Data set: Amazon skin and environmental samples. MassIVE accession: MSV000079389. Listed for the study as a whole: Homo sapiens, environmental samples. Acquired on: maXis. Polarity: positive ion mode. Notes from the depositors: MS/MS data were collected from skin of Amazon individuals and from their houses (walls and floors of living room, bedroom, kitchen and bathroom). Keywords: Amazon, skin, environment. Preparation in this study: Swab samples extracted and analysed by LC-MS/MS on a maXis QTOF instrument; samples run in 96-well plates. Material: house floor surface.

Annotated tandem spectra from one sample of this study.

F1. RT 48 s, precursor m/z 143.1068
97.1007 (15) <C7H13+ loss of CH2O2>
107.0863 (22) <C8H11+ loss of 2 H2O>
114.1051 (9)
115.1139 (7)
122.0605 (5)
125.0603 (7)
125.0955 (48) <C8H13O+ loss of H2O>
126.0984 (9)
131.0681 (7)
143.1068 (100) <precursor>
Result: Composition C8H15O2+; not identified further.
Possible structures for C8H14O2 [M+H]+ (probability): 19% CCCC1CCCC(=O)O1; 8% 6,7-dimethyloxepan-2-one, CC1CCCC(=O)OC1C; 6% 3,4-diethyloxolan-2-one, CCC1COC(=O)C1CC; 5% gamma-Octanolactone, CCCCC1CCC(=O)O1; 62% something else

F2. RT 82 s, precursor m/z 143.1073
85.0635 (8)
91.0536 (5) <C7H7+ loss of CH8O2>
97.0647 (4) <C6H9O+ loss of C2H6O>
97.1004 (12) <C7H13+ loss of CH2O2>
107.0854 (18) <C8H11+ loss of 2 H2O>
125.0608 (11)
125.0967 (39) <C8H13O+ loss of H2O>
126.0439 (3)
126.0975 (4)
143.1071 (100) <precursor>
Result: Likely formula C8H14O2 ([M+H]+, ion C8H15O2+).
Possible structures for C8H14O2 [M+H]+ (probability): 9% gamma-Octanolactone, CCCCC1CCC(=O)O1; 4% 3,6-Octanedione, CCC(=O)CCC(=O)CC; 4% 6-methylheptane-2,5-dione, CC(=O)CCC(=O)C(C)C; 3% 3-methylheptane-2,6-dione, CC(=O)CCC(C)C(C)=O; 3% 2,5-Octanedione, CCCC(=O)CCC(C)=O; 77% something else

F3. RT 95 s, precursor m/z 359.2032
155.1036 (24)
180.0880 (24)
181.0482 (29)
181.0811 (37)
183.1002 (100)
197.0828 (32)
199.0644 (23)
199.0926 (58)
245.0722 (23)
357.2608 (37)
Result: Not annotated.

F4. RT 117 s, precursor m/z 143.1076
81.0707 (2) <C6H9+ loss of C2H6O2>
83.0863 (1)
85.0649 (5) <C5H9O+ loss of C3H6O>
97.0634 (2)
97.1015 (9) <C7H13+ loss of CH2O2>
107.0861 (17) <C8H11+ loss of 2 H2O>
125.0588 (4)
125.0964 (45) <C8H13O+ loss of H2O>
126.0995 (6)
143.1077 (100) <precursor>
Result: Likely formula C8H14O2 ([M+H]+, ion C8H15O2+).
Possible structures for C8H14O2 [M+H]+ (probability): 38% CCCC1CCCC(=O)O1; 12% gamma-Octanolactone, CCCCC1CCC(=O)O1; 50% something else

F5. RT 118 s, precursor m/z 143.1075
83.0838 (3)
85.0638 (7) <C5H9O+ loss of C3H6O>
97.0652 (2)
97.1014 (14) <C7H13+ loss of CH2O2>
98.1035 (2)
107.0851 (17) <C8H11+ loss of 2 H2O>
108.0903 (2)
125.0967 (58) <C8H13O+ loss of H2O>
126.1000 (6)
143.1073 (100) <precursor>
Result: Composition C8H15O2+; not identified further.

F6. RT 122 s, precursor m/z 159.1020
95.0853 (8) <C7H11+ loss of CH2O2 + H2O>
97.0648 (24) <C6H9O+ loss of C2H6O2>
98.0471 (4)
99.0800 (8) <C6H11O+ loss of C2H4O2>
113.0953 (11) <C7H13O+ loss of CH2O2>
123.0803 (6) <C8H11O+ loss of 2 H2O>
141.0917 (100) <C8H13O2+ loss of H2O>
142.0943 (5)
142.1232 (4)
159.1011 (26) <precursor>
Result: Likely formula C8H14O3 ([M+H]+, ion C8H15O3+).
Possible structures for C8H14O3 [M+H]+ (probability): 10% 7-keto-n-caprylic acid, CC(=O)CCCCCC(=O)O; 90% something else

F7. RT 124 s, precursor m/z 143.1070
85.0654 (10) <C5H9O+ loss of C3H6O>
97.0647 (3) <C6H9O+ loss of C2H6O>
97.1003 (7) <C7H13+ loss of CH2O2>
98.0674 (5)
98.1042 (3)
107.0857 (12) <C8H11+ loss of 2 H2O>
125.0567 (5)
125.0958 (43) <C8H13O+ loss of H2O>
126.0994 (7)
143.1073 (100) <precursor>
Result: Likely formula C8H14O2 ([M+H]+, ion C8H15O2+).
Possible structures for C8H14O2 [M+H]+ (probability): 9% gamma-Octanolactone, CCCCC1CCC(=O)O1; 4% 3,6-Octanedione, CCC(=O)CCC(=O)CC; 4% 6-methylheptane-2,5-dione, CC(=O)CCC(=O)C(C)C; 3% 3-methylheptane-2,6-dione, CC(=O)CCC(C)C(C)=O; 3% 2,5-Octanedione, CCCC(=O)CCC(C)=O; 77% something else

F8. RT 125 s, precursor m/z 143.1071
85.0654 (5) <C5H9O+ loss of C3H6O>
86.0688 (4)
97.1013 (14) <C7H13+ loss of CH2O2>
98.0682 (4)
107.0852 (29) <C8H11+ loss of 2 H2O>
115.0747 (6) <C6H11O2+ loss of C2H4>
125.0592 (10)
125.0965 (69) <C8H13O+ loss of H2O>
126.1012 (6)
143.1070 (100) <precursor>
Result: Likely formula C8H14O2 ([M+H]+, ion C8H15O2+).
Possible structures for C8H14O2 [M+H]+ (probability): 9% gamma-Octanolactone, CCCCC1CCC(=O)O1; 4% 3,6-Octanedione, CCC(=O)CCC(=O)CC; 4% 6-methylheptane-2,5-dione, CC(=O)CCC(=O)C(C)C; 3% 3-methylheptane-2,6-dione, CC(=O)CCC(C)C(C)=O; 3% 2,5-Octanedione, CCCC(=O)CCC(C)=O; 77% something else

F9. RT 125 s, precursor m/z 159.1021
95.0863 (11) <C7H11+ loss of CH2O2 + H2O>
97.0647 (30) <C6H9O+ loss of C2H6O2>
98.0686 (4)
99.0802 (9) <C6H11O+ loss of C2H4O2>
112.1148 (3)
113.0953 (9) <C7H13O+ loss of CH2O2>
123.0803 (10) <C8H11O+ loss of 2 H2O>
141.0920 (100) <C8H13O2+ loss of H2O>
142.0932 (11)
159.1019 (26) <precursor>
Result: Likely formula C8H14O3 ([M+H]+, ion C8H15O3+).
Possible structures for C8H14O3 [M+H]+ (probability): 10% 7-keto-n-caprylic acid, CC(=O)CCCCCC(=O)O; 90% something else

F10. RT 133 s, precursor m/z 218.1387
111.0800 (16) <C7H11O+>
137.0972 (15)
139.0754 (16) <C8H11O2+ loss of C2H9NO2>
157.0862 (17) <C8H13O3+ loss of C2H7NO>
183.1010 (100) <C10H15O3+ loss of H2O + NH3>
183.1381 (23)
184.1036 (41)
196.0561 (17)
199.1314 (20)
201.1110 (36) <C10H17O4+ loss of NH3>
Result: Composition C10H20NO4+; not identified further.

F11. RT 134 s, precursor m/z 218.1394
95.0487 (11) <C6H7O+>
99.0435 (13) <C5H7O2+>
123.0825 (12)
139.0767 (19)
144.0777 (13)
155.1064 (15) <C9H15O2+ loss of CH5NO2>
181.0837 (16)
183.1016 (100) <C10H15O3+ loss of H2O + NH3>
201.1124 (13) <C10H17O4+ loss of NH3>
218.1398 (14) <precursor>
Result: Composition C10H20NO4+; not identified further.

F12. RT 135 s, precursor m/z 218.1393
99.0450 (20) <C5H7O2+>
139.0755 (16) <C8H11O2+ loss of C2H9NO2>
141.0913 (16) <C8H13O2+ loss of C2H7NO2>
173.0809 (16) <C8H13O4+ loss of C2H7N>
183.1019 (100) <C10H15O3+ loss of H2O + NH3>
183.1387 (26)
184.1045 (33)
185.1169 (21)
199.1348 (28)
201.1112 (32) <C10H17O4+ loss of NH3>
Result: Composition C10H20NO4+; not identified further.
